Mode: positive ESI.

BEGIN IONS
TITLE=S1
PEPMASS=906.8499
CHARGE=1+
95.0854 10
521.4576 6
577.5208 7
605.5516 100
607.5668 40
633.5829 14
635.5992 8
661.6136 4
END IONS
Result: triacylglycerol; TG 54:1; C57H108O6; [M+NH4]+. Observed at 836 s. Energy setting: 35.
Fragment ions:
m/z 661.6136 C43H81O4+
m/z 635.5992 C41H79O4+
m/z 633.5829 C41H77O4+
m/z 607.5668 C39H75O4+
m/z 605.5516 C39H73O4+
m/z 577.5208 C37H69O4+
m/z 521.4576 C33H61O4+
m/z 95.0854 C7H11+

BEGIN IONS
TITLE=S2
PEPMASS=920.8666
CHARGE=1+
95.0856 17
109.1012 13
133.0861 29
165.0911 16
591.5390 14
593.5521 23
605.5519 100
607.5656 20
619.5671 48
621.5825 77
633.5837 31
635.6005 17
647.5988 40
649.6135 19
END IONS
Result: Ion C58H114NO6+, likely [M+NH4]+ of C58H110O6; structure open. Likely class: Glycerolipids. Observed at 837 s. Energy setting: 35.
Fragment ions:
m/z 649.6135 C42H81O4+
m/z 647.5988 C42H79O4+
m/z 633.5837 C41H77O4+
m/z 621.5825 C40H77O4+
m/z 619.5671 C40H75O4+
m/z 607.5656 C39H75O4+
m/z 605.5519 C39H73O4+
m/z 593.5521 C38H73O4+
m/z 165.0911 C10H13O2+
m/z 109.1012 C8H13+
m/z 95.0856 C7H11+

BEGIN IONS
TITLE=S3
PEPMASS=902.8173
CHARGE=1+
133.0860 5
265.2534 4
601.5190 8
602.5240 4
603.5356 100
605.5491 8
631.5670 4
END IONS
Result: Level 3: TG 54:3 | C57H104O6 | [M+NH4]+. Observed at 837 s. Energy setting: 35.
Fragment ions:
m/z 631.5670 C41H75O4+
m/z 605.5491 C39H73O4+
m/z 603.5356 C39H71O4+
m/z 601.5190 C39H69O4+
m/z 265.2534 C18H33O+

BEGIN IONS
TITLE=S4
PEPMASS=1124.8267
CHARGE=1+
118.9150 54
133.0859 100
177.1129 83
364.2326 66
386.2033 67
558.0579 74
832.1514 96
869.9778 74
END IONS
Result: No annotation. Observed at 838 s. Energy setting: 35.

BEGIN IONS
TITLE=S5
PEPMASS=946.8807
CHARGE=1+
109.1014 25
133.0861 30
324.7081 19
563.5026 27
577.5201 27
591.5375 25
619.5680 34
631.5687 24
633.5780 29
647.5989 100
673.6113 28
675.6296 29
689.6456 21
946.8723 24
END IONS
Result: Tentative composition C60H116NO6+. Observed at 838 s. Energy setting: 35.
Fragment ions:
m/z 946.8723 C60H116NO6+ (precursor)
m/z 689.6456 C45H85O4+
m/z 675.6296 C44H83O4+
m/z 673.6113 C44H81O4+
m/z 647.5989 C42H79O4+
m/z 631.5687 C41H75O4+
m/z 619.5680 C40H75O4+
m/z 577.5201 C37H69O4+
m/z 563.5026 C36H67O4+
m/z 109.1014 C8H13+

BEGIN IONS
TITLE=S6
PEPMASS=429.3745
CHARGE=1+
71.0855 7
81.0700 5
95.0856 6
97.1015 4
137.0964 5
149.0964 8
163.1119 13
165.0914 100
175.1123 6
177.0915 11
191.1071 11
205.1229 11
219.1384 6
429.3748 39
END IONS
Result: Ion formula C29H49O2+; adduct and structure open. Likely class: Prenol lipids. Observed at 838 s. Energy setting: 35.
Chance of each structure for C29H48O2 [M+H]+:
Cc1c(C)c2c(c(C)c1O)CCC(C)(C=CCC(C)CCCC(C)CCCC(C)C)O2: 26%
something else: 74%
Fragment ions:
m/z 429.3748 C29H49O2+ (precursor)
m/z 219.1384 C14H19O2+
m/z 205.1229 C13H17O2+
m/z 191.1071 C12H15O2+
m/z 177.0915 C11H13O2+
m/z 175.1123 C12H15O+
m/z 165.0914 C10H13O2+
m/z 163.1119 C11H15O+
m/z 149.0964 C10H13O+
m/z 137.0964 C9H13O+
m/z 97.1015 C7H13+
m/z 95.0856 C7H11+
m/z 81.0700 C6H9+
m/z 71.0855 C5H11+

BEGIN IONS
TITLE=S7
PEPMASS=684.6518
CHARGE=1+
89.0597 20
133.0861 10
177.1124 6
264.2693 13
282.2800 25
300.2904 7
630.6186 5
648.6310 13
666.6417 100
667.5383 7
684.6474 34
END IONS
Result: Ion C42H86NO5+, likely [M+H]+ of C42H85NO5; structure open. Likely class: Sphingolipids. Observed at 839 s. Energy setting: 35.
Fragment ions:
m/z 684.6474 C42H86NO5+ (precursor)
m/z 666.6417 C42H84NO4+ (loss of H2O)
m/z 648.6310 C42H82NO3+ (loss of 2 H2O)
m/z 630.6186 C42H80NO2+ (loss of 3 H2O)
m/z 300.2904 C18H38NO2+
m/z 282.2800 C18H36NO+
m/z 264.2693 C18H34N+

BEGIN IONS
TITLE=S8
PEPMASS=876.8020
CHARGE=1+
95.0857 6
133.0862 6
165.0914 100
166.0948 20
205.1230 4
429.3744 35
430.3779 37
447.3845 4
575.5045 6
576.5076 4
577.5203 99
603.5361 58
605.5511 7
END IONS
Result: Ion C55H106NO6+, likely [M+NH4]+ of C55H102O6; structure open. Likely class: Glycerolipids. Observed at 839 s. Energy setting: 35.
Fragment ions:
m/z 605.5511 C39H73O4+
m/z 603.5361 C39H71O4+
m/z 577.5203 C37H69O4+
m/z 575.5045 C37H67O4+
m/z 447.3845 C29H51O3+
m/z 429.3744 C29H49O2+
m/z 205.1230 C13H17O2+
m/z 165.0914 C10H13O2+
m/z 95.0857 C7H11+

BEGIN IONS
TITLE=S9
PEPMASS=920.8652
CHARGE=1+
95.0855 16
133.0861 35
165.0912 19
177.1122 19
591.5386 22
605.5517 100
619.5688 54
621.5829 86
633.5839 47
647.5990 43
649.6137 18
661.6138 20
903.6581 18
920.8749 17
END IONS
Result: Ion C58H114NO6+, likely [M+NH4]+ of C58H110O6; structure open. Likely class: Glycerolipids. Observed at 840 s. Energy setting: 35.
Fragment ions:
m/z 920.8749 C58H114NO6+ (precursor)
m/z 661.6138 C43H81O4+
m/z 649.6137 C42H81O4+
m/z 647.5990 C42H79O4+
m/z 633.5839 C41H77O4+
m/z 621.5829 C40H77O4+
m/z 619.5688 C40H75O4+
m/z 605.5517 C39H73O4+
m/z 165.0912 C10H13O2+
m/z 95.0855 C7H11+

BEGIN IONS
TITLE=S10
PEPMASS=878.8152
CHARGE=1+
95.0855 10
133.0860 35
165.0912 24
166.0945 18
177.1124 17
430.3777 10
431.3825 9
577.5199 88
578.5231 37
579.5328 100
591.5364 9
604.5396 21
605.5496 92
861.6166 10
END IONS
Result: [M+NH4]+ of TG 52:1, C55H104O6 (rule-based lipid annotation). Observed at 840 s. Energy setting: 35.
Fragment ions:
m/z 605.5496 C39H73O4+
m/z 591.5364 C38H71O4+
m/z 577.5199 C37H69O4+
m/z 165.0912 C10H13O2+
m/z 95.0855 C7H11+

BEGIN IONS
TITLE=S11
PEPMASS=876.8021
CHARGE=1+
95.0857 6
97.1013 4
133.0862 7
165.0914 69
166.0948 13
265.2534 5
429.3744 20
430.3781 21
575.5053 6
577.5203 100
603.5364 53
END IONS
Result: Ion C55H106NO6+, likely [M+NH4]+ of C55H102O6; structure open. Observed at 843 s. Energy setting: 35.
Fragment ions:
m/z 603.5364 C39H71O4+
m/z 577.5203 C37H69O4+
m/z 575.5053 C37H67O4+
m/z 429.3744 C29H49O2+
m/z 265.2534 C18H33O+
m/z 165.0914 C10H13O2+
m/z 97.1013 C7H13+
m/z 95.0857 C7H11+

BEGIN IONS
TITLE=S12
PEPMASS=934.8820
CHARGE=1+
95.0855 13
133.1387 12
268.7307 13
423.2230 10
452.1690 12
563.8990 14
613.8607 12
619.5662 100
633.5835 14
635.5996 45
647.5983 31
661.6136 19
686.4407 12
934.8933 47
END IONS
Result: Lipid: TG 56:1 (C59H112O6, [M+NH4]+). Sum composition; the individual chains are not resolved. Observed at 844 s. Energy setting: 35.
Fragment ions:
m/z 661.6136 C43H81O4+
m/z 647.5983 C42H79O4+
m/z 635.5996 C41H79O4+
m/z 633.5835 C41H77O4+
m/z 619.5662 C40H75O4+
m/z 95.0855 C7H11+

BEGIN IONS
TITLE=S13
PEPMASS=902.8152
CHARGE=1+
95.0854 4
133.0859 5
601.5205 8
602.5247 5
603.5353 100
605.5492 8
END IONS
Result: Ion C57H108NO6+, likely [M+NH4]+ of C57H104O6; structure open. Likely class: Glycerolipids. Observed at 844 s. Energy setting: 35.
Fragment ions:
m/z 605.5492 C39H73O4+
m/z 603.5353 C39H71O4+
m/z 601.5205 C39H69O4+
m/z 95.0854 C7H11+

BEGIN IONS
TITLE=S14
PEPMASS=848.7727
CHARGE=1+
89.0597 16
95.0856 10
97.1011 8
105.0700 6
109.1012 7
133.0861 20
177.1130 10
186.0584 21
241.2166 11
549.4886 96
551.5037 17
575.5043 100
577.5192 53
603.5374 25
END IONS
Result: Tentative composition C53H102NO6+. Observed at 845 s. Energy setting: 35.
Fragment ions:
m/z 603.5374 C39H71O4+
m/z 577.5192 C37H69O4+
m/z 575.5043 C37H67O4+
m/z 551.5037 C35H67O4+
m/z 549.4886 C35H65O4+
m/z 241.2166 C15H29O2+
m/z 109.1012 C8H13+
m/z 105.0700 C8H9+
m/z 97.1011 C7H13+
m/z 95.0856 C7H11+

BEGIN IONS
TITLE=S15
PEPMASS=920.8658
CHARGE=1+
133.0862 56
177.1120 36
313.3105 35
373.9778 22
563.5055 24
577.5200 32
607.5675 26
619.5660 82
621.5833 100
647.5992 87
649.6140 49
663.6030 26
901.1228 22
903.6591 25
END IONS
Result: Lipid: TG 55:1 (C58H110O6, [M+NH4]+). Observed at 846 s. Energy setting: 35.
Fragment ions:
m/z 649.6140 C42H81O4+
m/z 647.5992 C42H79O4+
m/z 621.5833 C40H77O4+
m/z 619.5660 C40H75O4+
m/z 607.5675 C39H75O4+
m/z 577.5200 C37H69O4+
m/z 563.5055 C36H67O4+
m/z 313.3105 C20H41O2+

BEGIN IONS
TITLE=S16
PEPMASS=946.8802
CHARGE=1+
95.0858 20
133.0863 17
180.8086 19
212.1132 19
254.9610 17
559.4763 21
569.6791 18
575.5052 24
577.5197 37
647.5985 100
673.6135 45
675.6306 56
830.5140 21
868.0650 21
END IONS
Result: triacylglycerol; TG 57:2; C60H112O6; [M+NH4]+. Observed at 846 s. Energy setting: 35.
Fragment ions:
m/z 675.6306 C44H83O4+
m/z 673.6135 C44H81O4+
m/z 647.5985 C42H79O4+
m/z 577.5197 C37H69O4+
m/z 575.5052 C37H67O4+
m/z 212.1132 C7H18NO6+
m/z 95.0858 C7H11+

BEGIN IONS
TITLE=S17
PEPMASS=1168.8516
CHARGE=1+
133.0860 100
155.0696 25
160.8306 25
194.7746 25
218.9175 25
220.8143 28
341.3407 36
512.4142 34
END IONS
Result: No annotation. Observed at 847 s. Energy setting: 35.

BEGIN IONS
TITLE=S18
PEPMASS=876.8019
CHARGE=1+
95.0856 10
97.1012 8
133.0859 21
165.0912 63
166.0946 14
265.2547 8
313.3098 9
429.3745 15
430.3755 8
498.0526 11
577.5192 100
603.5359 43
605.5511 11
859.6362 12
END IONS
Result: Ion C55H106NO6+, likely [M+NH4]+ of C55H102O6; structure open. Likely class: Glycerolipids. Observed at 848 s. Energy setting: 35.
Fragment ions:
m/z 605.5511 C39H73O4+
m/z 603.5359 C39H71O4+
m/z 577.5192 C37H69O4+
m/z 429.3745 C29H49O2+
m/z 313.3098 C20H41O2+
m/z 165.0912 C10H13O2+
m/z 97.1012 C7H13+
m/z 95.0856 C7H11+

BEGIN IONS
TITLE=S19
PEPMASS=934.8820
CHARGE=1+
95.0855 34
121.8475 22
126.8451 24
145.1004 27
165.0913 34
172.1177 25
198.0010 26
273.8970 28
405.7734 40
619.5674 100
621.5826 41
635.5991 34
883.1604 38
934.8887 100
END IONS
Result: Level 3: TG 56:1 | C59H112O6 | [M+NH4]+. Only the total of carbons and double bonds is known. Observed at 848 s. Energy setting: 35.
Fragment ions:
m/z 934.8887 C59H116NO6+ (precursor)
m/z 635.5991 C41H79O4+
m/z 621.5826 C40H77O4+
m/z 619.5674 C40H75O4+
m/z 165.0913 C10H13O2+
m/z 145.1004 C11H13+
m/z 95.0855 C7H11+

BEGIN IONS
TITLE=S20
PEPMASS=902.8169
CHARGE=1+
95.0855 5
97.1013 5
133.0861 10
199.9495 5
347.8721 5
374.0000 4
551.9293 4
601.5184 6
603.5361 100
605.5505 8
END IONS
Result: Ion C57H108NO6+, likely [M+NH4]+ of C57H104O6; structure open. Likely class: Glycerolipids. Observed at 848 s. Energy setting: 35.
Fragment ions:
m/z 605.5505 C39H73O4+
m/z 603.5361 C39H71O4+
m/z 601.5184 C39H69O4+
m/z 97.1013 C7H13+
m/z 95.0855 C7H11+

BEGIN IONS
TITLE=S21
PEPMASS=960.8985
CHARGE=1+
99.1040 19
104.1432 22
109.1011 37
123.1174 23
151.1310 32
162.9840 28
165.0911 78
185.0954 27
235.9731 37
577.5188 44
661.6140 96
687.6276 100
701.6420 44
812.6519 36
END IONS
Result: Lipid: TG 58:2 (C61H114O6, [M+NH4]+). Observed at 850 s. Energy setting: 35.
Fragment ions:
m/z 687.6276 C45H83O4+
m/z 661.6140 C43H81O4+
m/z 577.5188 C37H69O4+
m/z 185.0954 C13H13O+
m/z 165.0911 C10H13O2+
m/z 123.1174 C9H15+
m/z 109.1011 C8H13+

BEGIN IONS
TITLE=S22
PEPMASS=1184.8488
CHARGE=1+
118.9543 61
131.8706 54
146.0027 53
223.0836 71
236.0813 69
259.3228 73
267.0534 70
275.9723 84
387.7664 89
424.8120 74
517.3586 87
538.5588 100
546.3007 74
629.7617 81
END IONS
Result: No confident match or formula. Observed at 853 s. Energy setting: 35.

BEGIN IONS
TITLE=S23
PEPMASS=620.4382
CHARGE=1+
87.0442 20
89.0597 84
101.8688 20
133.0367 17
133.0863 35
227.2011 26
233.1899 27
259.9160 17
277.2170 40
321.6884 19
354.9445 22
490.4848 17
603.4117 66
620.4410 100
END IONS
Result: Ion formula C32H62NO10+; adduct and structure open. Observed at 853 s. Energy setting: 35.
Fragment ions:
m/z 620.4410 C32H62NO10+ (precursor)
m/z 603.4117 C32H59O10+ (loss of NH3)
m/z 277.2170 C18H29O2+
m/z 233.1899 C16H25O+
m/z 227.2011 C14H27O2+
m/z 89.0597 C4H9O2+
m/z 87.0442 C4H7O2+

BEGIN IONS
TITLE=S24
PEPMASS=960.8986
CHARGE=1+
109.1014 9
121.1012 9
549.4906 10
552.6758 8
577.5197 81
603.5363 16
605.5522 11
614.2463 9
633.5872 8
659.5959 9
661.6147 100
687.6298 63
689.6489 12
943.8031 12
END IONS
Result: Level 3: TG 58:2 | C61H114O6 | [M+NH4]+. Observed at 854 s. Energy setting: 35.
Fragment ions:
m/z 687.6298 C45H83O4+
m/z 661.6147 C43H81O4+
m/z 659.5959 C43H79O4+
m/z 605.5522 C39H73O4+
m/z 603.5363 C39H71O4+
m/z 577.5197 C37H69O4+
m/z 121.1012 C9H13+
m/z 109.1014 C8H13+

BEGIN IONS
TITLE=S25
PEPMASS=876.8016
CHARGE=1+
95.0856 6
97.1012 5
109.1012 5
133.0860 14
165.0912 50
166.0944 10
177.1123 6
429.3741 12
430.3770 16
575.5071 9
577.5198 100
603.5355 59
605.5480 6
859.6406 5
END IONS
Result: Ion C55H106NO6+, likely [M+NH4]+ of C55H102O6; structure open. Likely class: Glycerolipids. Observed at 856 s. Energy setting: 35.
Fragment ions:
m/z 603.5355 C39H71O4+
m/z 577.5198 C37H69O4+
m/z 429.3741 C29H49O2+
m/z 165.0912 C10H13O2+
m/z 109.1012 C8H13+
m/z 97.1012 C7H13+
m/z 95.0856 C7H11+

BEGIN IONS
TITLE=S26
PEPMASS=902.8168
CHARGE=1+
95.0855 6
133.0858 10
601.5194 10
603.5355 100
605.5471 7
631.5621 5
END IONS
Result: Tentative composition C57H108NO6+. Observed at 857 s. Energy setting: 35.
Fragment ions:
m/z 603.5355 C39H71O4+
m/z 601.5194 C39H69O4+
m/z 95.0855 C7H11+

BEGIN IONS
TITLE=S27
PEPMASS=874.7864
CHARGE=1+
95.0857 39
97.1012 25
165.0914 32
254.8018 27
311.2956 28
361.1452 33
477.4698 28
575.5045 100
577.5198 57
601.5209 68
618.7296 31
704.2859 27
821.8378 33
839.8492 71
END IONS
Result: Tentative composition C55H104NO6+. Observed at 858 s. Energy setting: 35.
Fragment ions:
m/z 601.5209 C39H69O4+
m/z 577.5198 C37H69O4+
m/z 575.5045 C37H67O4+
m/z 311.2956 C20H39O2+
m/z 165.0914 C10H13O2+
m/z 97.1012 C7H13+
m/z 95.0857 C7H11+

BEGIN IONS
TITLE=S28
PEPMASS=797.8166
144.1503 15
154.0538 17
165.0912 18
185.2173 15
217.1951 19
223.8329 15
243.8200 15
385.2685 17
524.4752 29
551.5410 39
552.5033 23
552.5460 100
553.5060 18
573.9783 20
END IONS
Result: No annotation. Observed at 859 s. Energy setting: 35.

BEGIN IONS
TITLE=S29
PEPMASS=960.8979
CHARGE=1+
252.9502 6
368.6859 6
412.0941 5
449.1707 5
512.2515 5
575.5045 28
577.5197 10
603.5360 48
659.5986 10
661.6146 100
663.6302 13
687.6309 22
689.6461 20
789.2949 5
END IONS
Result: Level 3: TG 58:2 | C61H114O6 | [M+NH4]+. Observed at 859 s. Energy setting: 35.
Fragment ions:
m/z 689.6461 C45H85O4+
m/z 687.6309 C45H83O4+
m/z 663.6302 C43H83O4+
m/z 661.6146 C43H81O4+
m/z 659.5986 C43H79O4+
m/z 603.5360 C39H71O4+
m/z 577.5197 C37H69O4+
m/z 575.5045 C37H67O4+

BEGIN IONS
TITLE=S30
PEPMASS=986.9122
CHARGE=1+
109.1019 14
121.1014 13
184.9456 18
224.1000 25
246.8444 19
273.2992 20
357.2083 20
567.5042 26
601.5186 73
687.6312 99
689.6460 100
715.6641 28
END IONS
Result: [M+NH4]+ of TG 60:3, C63H116O6 (rule-based lipid annotation). Observed at 861 s. Energy setting: 35.
Fragment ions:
m/z 689.6460 C45H85O4+
m/z 687.6312 C45H83O4+
m/z 601.5186 C39H69O4+
m/z 121.1014 C9H13+
m/z 109.1019 C8H13+

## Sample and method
Source: Homo sapiens
Instrument: Obitrap ID-X Tribrid
Sample: material: tibial bone; method: reversed-phase C18, positive ESI, lipidomics; time: 219 days post-mortem; decomposition stage: Skeletonised; clinical group: deceased body donor
Data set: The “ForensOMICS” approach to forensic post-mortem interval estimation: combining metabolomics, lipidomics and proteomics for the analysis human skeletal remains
